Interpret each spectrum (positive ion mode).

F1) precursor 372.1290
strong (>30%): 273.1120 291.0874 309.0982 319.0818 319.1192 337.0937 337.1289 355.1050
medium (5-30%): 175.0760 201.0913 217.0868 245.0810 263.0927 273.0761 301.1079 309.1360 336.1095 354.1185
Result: Ion formula C16H22NO9+; adduct and structure open. Estimated probability 1.00. It comes off at 103 s.
Peaks:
175.0760 C11H11O2+
201.0913 C13H13O2+
217.0868 C13H13O3+
245.0810 C14H13O4+
263.0927 C14H15O5+
273.0761 C15H13O5+ loss of CH9NO4
291.0874 C15H15O6+ loss of CH7NO3
309.0982 C15H17O7+ loss of CH5NO2
319.0818 C16H15O7+ loss of 2 H2O + NH3
336.1095 C16H18NO7+ loss of 2 H2O
337.0937 C16H17O8+ loss of H2O + NH3

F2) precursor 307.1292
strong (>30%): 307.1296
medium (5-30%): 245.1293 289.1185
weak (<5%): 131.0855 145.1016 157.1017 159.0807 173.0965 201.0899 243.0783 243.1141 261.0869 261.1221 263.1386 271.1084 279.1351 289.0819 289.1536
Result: Ion formula C15H19N2O5+; adduct and structure open. Estimated probability 1.00. It comes off at 104 s.
Peaks:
131.0855 C10H11+
157.1017 C12H13+
159.0807 C11H11O+
173.0965 C12H13O+
243.0783 C13H11N2O3+ loss of C2H8O2
243.1141 C14H15N2O2+ loss of CH2O2 + H2O
245.1293 C14H17N2O2+ loss of CH2O3
271.1084 C15H15N2O3+ loss of 2 H2O
279.1351 C14H19N2O4+ loss of CO
289.1185 C15H17N2O4+ loss of H2O
307.1296 precursor

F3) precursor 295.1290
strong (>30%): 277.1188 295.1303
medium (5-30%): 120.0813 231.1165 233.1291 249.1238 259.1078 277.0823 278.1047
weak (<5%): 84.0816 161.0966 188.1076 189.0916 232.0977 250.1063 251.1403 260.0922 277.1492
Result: Ion formula C14H19N2O5+; adduct and structure open. Estimated probability 1.00. It comes off at 105 s.
Peaks:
84.0816 C5H10N+
120.0813 C8H10N+
161.0966 C11H13O+
188.1076 C12H14NO+
189.0916 C12H13O2+
232.0977 C13H14NO3+ loss of CH5NO2
233.1291 C13H17N2O2+ loss of CH2O3
249.1238 C13H17N2O3+ loss of CH2O2
251.1403 C13H19N2O3+ loss of CO2
259.1078 C14H15N2O3+ loss of 2 H2O
260.0922 C14H14NO4+ loss of H2O + NH3
277.1188 C14H17N2O4+ loss of H2O
295.1303 precursor

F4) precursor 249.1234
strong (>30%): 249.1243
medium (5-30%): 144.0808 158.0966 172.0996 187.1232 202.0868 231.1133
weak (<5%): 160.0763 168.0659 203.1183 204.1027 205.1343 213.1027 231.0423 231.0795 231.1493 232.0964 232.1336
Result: Ion formula C13H17N2O3+; adduct and structure open. Estimated probability 1.00. It comes off at 107 s.
Peaks:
144.0808 C10H10N+
158.0966 C11H12N+ loss of C2H5NO3
160.0763 C10H10NO+ loss of C3H7NO2
168.0659 C8H10NO3+ loss of C5H7N
172.0996 C11H12N2+•
187.1232 C12H15N2+ loss of CH2O3
202.0868 C12H12NO2+ loss of CH5NO
203.1183 C12H15N2O+ loss of CH2O2
204.1027 C12H14NO2+ loss of CH3NO
205.1343 C12H17N2O+ loss of CO2
213.1027 C13H13N2O+ loss of 2 H2O
231.1133 C13H15N2O2+ loss of H2O
249.1243 precursor

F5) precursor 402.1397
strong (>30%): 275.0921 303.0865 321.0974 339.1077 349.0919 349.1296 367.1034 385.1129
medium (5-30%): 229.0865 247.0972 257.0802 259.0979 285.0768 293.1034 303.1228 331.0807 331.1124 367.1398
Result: Ion C17H24NO10+, likely [M+NH4]+ of C17H20O10; structure open. Estimated probability 0.99. It comes off at 107 s.
Peaks:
229.0865 C14H13O3+
247.0972 C14H15O4+
259.0979 C15H15O4+
275.0921 C15H15O5+
285.0768 C16H13O5+
293.1034 C15H17O6+
303.0865 C16H15O6+ loss of CH9NO4
321.0974 C16H17O7+ loss of CH7NO3
367.1034 C17H19O9+ loss of H2O + NH3

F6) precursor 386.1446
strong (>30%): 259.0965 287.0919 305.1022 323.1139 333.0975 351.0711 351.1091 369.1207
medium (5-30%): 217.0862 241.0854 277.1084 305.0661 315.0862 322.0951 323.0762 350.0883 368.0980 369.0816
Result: Ion C17H24NO9+, likely [M+NH4]+ of C17H20O9; structure open. Estimated probability 0.95. It comes off at 109 s.
Peaks:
217.0862 C13H13O3+
259.0965 C15H15O4+
277.1084 C15H17O5+
287.0919 C16H15O5+ loss of CH9NO4
305.0661 C15H13O7+ loss of C2H11NO2
305.1022 C16H17O6+ loss of CH7NO3
323.1139 C16H19O7+ loss of CH5NO2
333.0975 C17H17O7+ loss of 2 H2O + NH3
351.1091 C17H19O8+ loss of H2O + NH3

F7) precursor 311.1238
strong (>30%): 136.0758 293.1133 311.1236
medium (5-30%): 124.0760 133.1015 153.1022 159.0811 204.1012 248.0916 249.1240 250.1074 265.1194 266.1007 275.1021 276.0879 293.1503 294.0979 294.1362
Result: Ion formula C14H19N2O6+; adduct and structure open. Estimated probability 1.00. It comes off at 111 s.
Peaks:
124.0760 C7H10NO+
136.0758 C8H10NO+
153.1022 C8H13N2O+
159.0811 C11H11O+
249.1240 C13H17N2O3+ loss of CH2O3
250.1074 C13H16NO4+ loss of CH3NO2
265.1194 C13H17N2O4+ loss of CH2O2
276.0879 C14H14NO5+ loss of H2O + NH3
293.1133 C14H17N2O5+ loss of H2O
294.0979 C14H16NO6+ loss of NH3
311.1236 precursor

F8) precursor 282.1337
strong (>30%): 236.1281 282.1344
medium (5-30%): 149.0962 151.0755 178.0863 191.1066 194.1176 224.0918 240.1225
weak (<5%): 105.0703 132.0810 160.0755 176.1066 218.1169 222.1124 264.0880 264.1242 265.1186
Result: Ion C14H20NO5+, likely [M+H]+ of C14H19NO5; structure open. Class: Carboxylic acids and derivatives. Estimated probability 0.95. It comes off at 113 s.
Candidates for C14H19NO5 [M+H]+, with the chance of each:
CC(=O)C=CC=C(C)C1CNC(C(=O)O)C1CC(=O)O (in silico) 22%
none of these 78%
Peaks:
105.0703 C8H9+
132.0810 C9H10N+
149.0962 C10H13O+
151.0755 C9H11O2+
160.0755 C10H10NO+
178.0863 C10H12NO2+
191.1066 C12H15O2+ loss of C2H5NO3
194.1176 C11H16NO2+ loss of C3H4O3
222.1124 C12H16NO3+ loss of C2H4O2
224.0918 C11H14NO4+ loss of C3H6O
236.1281 C13H18NO3+ loss of CH2O2
264.1242 C14H18NO4+ loss of H2O
282.1344 precursor

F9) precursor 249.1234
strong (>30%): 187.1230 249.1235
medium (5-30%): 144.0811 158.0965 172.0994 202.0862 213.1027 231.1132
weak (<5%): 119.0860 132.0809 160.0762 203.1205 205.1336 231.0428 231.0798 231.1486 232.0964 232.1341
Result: Ion C13H17N2O3+, likely [M+H]+ of C13H16N2O3; structure open. Estimated probability 0.91. It comes off at 113 s.
Peaks:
144.0811 C10H10N+
158.0965 C11H12N+ loss of C2H5NO3
160.0762 C10H10NO+ loss of C3H7NO2
172.0994 C11H12N2+•
187.1230 C12H15N2+ loss of CH2O3
202.0862 C12H12NO2+ loss of CH5NO
213.1027 C13H13N2O+ loss of 2 H2O
231.1132 C13H15N2O2+ loss of H2O
249.1235 precursor

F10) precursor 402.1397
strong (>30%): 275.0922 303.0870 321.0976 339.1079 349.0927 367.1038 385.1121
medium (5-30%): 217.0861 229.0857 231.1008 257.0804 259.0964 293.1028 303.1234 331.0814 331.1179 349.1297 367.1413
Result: Ion C17H24NO10+, likely [M+NH4]+ of C17H20O10; structure open. Estimated probability 0.98. It comes off at 113 s.
Peaks:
217.0861 C13H13O3+
275.0922 C15H15O5+
293.1028 C15H17O6+
303.0870 C16H15O6+ loss of CH9NO4
321.0976 C16H17O7+ loss of CH7NO3
339.1079 C16H19O8+ loss of CH5NO2
349.0927 C17H17O8+ loss of 2 H2O + NH3
367.1038 C17H19O9+ loss of H2O + NH3

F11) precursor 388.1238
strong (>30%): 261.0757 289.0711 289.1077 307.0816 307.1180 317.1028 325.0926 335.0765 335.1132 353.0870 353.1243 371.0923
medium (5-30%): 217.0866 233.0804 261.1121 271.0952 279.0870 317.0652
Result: Ion C16H22NO10+, likely [M+NH4]+ of C16H18O10; structure open. Estimated probability 0.94. It comes off at 116 s.
Peaks:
217.0866 C13H13O3+
279.0870 C14H15O6+
289.0711 C15H13O6+ loss of CH9NO4
307.0816 C15H15O7+ loss of CH7NO3
325.0926 C15H17O8+ loss of CH5NO2
335.0765 C16H15O8+ loss of 2 H2O + NH3
353.0870 C16H17O9+ loss of H2O + NH3

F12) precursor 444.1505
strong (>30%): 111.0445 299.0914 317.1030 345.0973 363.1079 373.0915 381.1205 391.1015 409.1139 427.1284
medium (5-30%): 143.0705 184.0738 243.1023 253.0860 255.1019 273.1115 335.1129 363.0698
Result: Ion C19H26NO11+, likely [M+NH4]+ of C19H22O11; structure open. Estimated probability 0.90. It comes off at 116 s.
Candidates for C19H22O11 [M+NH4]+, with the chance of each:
CC(C)(C)C1CC2OC(=O)C34OC5OC(=O)C(O)C51C23C(O)C1OC(=O)C(O)C14O 10%
none of these 90%
Peaks:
111.0445 C6H7O2+
143.0705 C7H11O3+
184.0738 C9H12O4+•
243.1023 C15H15O3+
253.0860 C16H13O3+
255.1019 C16H15O3+
317.1030 C17H17O6+
335.1129 C17H19O7+
345.0973 C18H17O7+ loss of CH9NO4
363.1079 C18H19O8+ loss of CH7NO3
381.1205 C18H21O9+ loss of CH5NO2
409.1139 C19H21O10+ loss of H2O + NH3

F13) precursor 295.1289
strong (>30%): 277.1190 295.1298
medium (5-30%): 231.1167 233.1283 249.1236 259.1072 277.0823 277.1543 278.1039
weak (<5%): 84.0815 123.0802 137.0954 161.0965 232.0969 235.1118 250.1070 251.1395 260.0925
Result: Ion formula C14H19N2O5+; adduct and structure open. Estimated probability 1.00. It comes off at 117 s.
Peaks:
84.0815 C5H10N+
123.0802 C8H11O+
161.0965 C11H13O+
232.0969 C13H14NO3+ loss of CH5NO2
249.1236 C13H17N2O3+ loss of CH2O2
251.1395 C13H19N2O3+ loss of CO2
260.0925 C14H14NO4+ loss of H2O + NH3
277.1190 C14H17N2O4+ loss of H2O
278.1039 C14H16NO5+ loss of NH3
295.1298 precursor

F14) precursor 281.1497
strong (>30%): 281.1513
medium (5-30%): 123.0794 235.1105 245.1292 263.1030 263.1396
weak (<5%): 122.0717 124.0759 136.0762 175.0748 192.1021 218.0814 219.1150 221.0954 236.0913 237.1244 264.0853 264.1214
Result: Ion formula C14H21N2O4+; adduct and structure open. Estimated probability 0.95. It comes off at 117 s.
Peaks:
124.0759 C7H10NO+
136.0762 C8H10NO+
192.1021 C11H14NO2+ loss of C3H7NO2
218.0814 C12H12NO3+ loss of C2H9NO
237.1244 C12H17N2O3+ loss of C2H4O
245.1292 C14H17N2O2+ loss of 2 H2O
263.1396 C14H19N2O3+ loss of H2O
281.1513 precursor

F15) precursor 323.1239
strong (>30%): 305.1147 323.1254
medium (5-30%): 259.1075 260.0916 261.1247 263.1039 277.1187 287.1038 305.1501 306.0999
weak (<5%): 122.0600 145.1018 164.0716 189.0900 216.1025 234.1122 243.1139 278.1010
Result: Ion formula C15H19N2O6+; adduct and structure open. Estimated probability 0.99. It comes off at 118 s.
Peaks:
122.0600 C7H8NO+
164.0716 C9H10NO2+
216.1025 C13H14NO2+
243.1139 C14H15N2O2+ loss of CH4O4
261.1247 C14H17N2O3+ loss of CH2O3
263.1039 C13H15N2O4+ loss of C2H4O2
277.1187 C14H17N2O4+ loss of CH2O2
287.1038 C15H15N2O4+ loss of 2 H2O
305.1147 C15H17N2O5+ loss of H2O
323.1254 precursor

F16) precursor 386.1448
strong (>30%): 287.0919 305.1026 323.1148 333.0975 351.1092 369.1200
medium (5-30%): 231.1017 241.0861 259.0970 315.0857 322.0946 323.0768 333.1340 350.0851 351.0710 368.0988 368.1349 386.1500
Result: Ion formula C17H24NO9+; adduct and structure open. Estimated probability 1.00. It comes off at 118 s.
Peaks:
231.1017 C14H15O3+
241.0861 C15H13O3+
259.0970 C15H15O4+
287.0919 C16H15O5+ loss of CH9NO4
305.1026 C16H17O6+ loss of CH7NO3
323.0768 C15H15O8+ loss of C2H9NO
333.0975 C17H17O7+ loss of 2 H2O + NH3
351.1092 C17H19O8+ loss of H2O + NH3
368.1349 C17H22NO8+ loss of H2O
369.1200 C17H21O9+ loss of NH3
386.1500 precursor

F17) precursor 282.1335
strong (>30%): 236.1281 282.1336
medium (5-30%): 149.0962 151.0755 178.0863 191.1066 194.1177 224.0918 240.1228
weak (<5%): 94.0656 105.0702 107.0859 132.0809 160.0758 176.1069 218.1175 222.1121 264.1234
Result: Ion C14H20NO5+, likely [M+H]+ of C14H19NO5; structure open. Class: Carboxylic acids and derivatives. Estimated probability 0.96. It comes off at 119 s.
Candidates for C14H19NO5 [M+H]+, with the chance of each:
CC(=O)C=CC=C(C)C1CNC(C(=O)O)C1CC(=O)O (in silico) 22%
none of these 78%
Peaks:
94.0656 C6H8N+
105.0702 C8H9+
107.0859 C8H11+
132.0809 C9H10N+
149.0962 C10H13O+
151.0755 C9H11O2+
160.0758 C10H10NO+
176.1069 C11H14NO+
178.0863 C10H12NO2+
191.1066 C12H15O2+ loss of C2H5NO3
194.1177 C11H16NO2+ loss of C3H4O3
218.1175 C13H16NO2+ loss of CH2O2 + H2O
224.0918 C11H14NO4+ loss of C3H6O
236.1281 C13H18NO3+ loss of CH2O2
264.1234 C14H18NO4+ loss of H2O
282.1336 precursor

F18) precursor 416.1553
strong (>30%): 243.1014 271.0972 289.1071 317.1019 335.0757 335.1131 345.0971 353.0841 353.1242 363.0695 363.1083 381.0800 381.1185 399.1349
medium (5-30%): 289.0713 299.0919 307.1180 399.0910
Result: Ion C18H26NO10+, likely [M+NH4]+ of C18H22O10; structure open. Estimated probability 0.98. It comes off at 121 s.
Peaks:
271.0972 C16H15O4+
289.0713 C15H13O6+
289.1071 C16H17O5+
299.0919 C17H15O5+
307.1180 C16H19O6+
335.1131 C17H19O7+ loss of CH7NO3
353.1242 C17H21O8+ loss of CH5NO2
363.1083 C18H19O8+ loss of 2 H2O + NH3
381.1185 C18H21O9+ loss of H2O + NH3

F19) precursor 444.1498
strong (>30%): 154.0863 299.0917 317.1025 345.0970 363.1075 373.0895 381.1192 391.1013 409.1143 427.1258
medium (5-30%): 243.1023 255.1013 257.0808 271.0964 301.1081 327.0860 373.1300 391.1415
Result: Ion formula C19H26NO11+; adduct and structure open. Estimated probability 1.00. It comes off at 122 s.
Peaks:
154.0863 C8H12NO2+
243.1023 C15H15O3+
299.0917 C17H15O5+
301.1081 C17H17O5+
317.1025 C17H17O6+
381.1192 C18H21O9+ loss of CH5NO2
409.1143 C19H21O10+ loss of H2O + NH3
427.1258 C19H23O11+ loss of NH3

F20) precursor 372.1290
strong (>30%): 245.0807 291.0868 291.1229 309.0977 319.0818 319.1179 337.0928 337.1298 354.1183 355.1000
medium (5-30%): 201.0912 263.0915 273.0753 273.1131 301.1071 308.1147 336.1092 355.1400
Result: Ion formula C16H22NO9+; adduct and structure open. Estimated probability 1.00. It comes off at 122 s.
Peaks:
201.0912 C13H13O2+
263.0915 C14H15O5+
291.0868 C15H15O6+ loss of CH7NO3
308.1147 C15H18NO6+ loss of CH2O2 + H2O
309.0977 C15H17O7+ loss of CH5NO2
319.0818 C16H15O7+ loss of 2 H2O + NH3
336.1092 C16H18NO7+ loss of 2 H2O
337.0928 C16H17O8+ loss of H2O + NH3

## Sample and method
Source given for the study: environmental samples
MS platform: Q Exactive
Preparation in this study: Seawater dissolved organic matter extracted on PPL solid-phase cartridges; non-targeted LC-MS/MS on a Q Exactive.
Run details: setting: California Current Ecosystem, summer 2019; material: seawater dissolved organic matter, PPL extract; extract: PPL solid-phase extraction
Data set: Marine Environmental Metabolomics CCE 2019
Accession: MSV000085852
